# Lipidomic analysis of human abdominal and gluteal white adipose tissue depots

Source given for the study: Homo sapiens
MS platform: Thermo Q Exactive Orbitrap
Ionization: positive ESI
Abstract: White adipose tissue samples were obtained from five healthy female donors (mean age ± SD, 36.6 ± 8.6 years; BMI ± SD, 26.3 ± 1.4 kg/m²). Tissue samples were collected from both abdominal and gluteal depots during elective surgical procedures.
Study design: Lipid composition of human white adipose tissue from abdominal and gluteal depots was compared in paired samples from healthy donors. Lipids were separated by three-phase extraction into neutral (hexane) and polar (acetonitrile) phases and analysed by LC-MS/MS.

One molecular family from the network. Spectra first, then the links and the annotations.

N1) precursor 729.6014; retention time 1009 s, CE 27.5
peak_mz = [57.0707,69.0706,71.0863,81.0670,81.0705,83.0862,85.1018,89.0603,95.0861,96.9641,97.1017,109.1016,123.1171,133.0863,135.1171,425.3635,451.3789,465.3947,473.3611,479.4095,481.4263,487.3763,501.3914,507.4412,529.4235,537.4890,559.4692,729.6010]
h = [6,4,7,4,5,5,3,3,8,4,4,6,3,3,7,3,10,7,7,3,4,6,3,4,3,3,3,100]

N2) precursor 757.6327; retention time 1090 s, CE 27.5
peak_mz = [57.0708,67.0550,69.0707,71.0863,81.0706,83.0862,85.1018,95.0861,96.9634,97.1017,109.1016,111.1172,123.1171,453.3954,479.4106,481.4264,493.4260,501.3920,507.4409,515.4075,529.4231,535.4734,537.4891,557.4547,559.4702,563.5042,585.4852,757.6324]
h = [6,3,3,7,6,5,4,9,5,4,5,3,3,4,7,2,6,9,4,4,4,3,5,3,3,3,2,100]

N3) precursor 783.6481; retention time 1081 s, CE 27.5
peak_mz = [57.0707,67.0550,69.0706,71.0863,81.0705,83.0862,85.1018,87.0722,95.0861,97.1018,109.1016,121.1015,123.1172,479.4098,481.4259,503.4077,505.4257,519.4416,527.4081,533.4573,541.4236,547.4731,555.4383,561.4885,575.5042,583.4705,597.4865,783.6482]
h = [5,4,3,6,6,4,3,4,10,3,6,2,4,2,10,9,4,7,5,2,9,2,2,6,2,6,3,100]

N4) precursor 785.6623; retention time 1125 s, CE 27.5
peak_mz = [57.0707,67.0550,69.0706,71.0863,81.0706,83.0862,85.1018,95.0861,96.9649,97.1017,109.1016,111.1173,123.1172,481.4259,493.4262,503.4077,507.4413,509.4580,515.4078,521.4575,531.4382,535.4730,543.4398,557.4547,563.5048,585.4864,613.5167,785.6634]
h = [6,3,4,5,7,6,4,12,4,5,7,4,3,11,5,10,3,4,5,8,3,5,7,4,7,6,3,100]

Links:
N3 to N4: +2.0142, +H2
N1 to N4: +56.0610, +C4H8
N2 to N4: +28.0296, +C2H4

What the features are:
N3: Peaks explained: 583.4705 C36H64NaO4+, 541.4236 C33H58NaO4+, 503.4077 C30H56NaO4+, 95.0861 C7H11+. Ion C48H88NaO6+, likely [M+Na]+ of C48H88O6; structure open. Likely class: Glycerolipids.
N4: Tentative composition C48H90NaO6+.
N1: Tentative composition C44H82NaO6+.
N2: Tentative composition C46H86NaO6+.
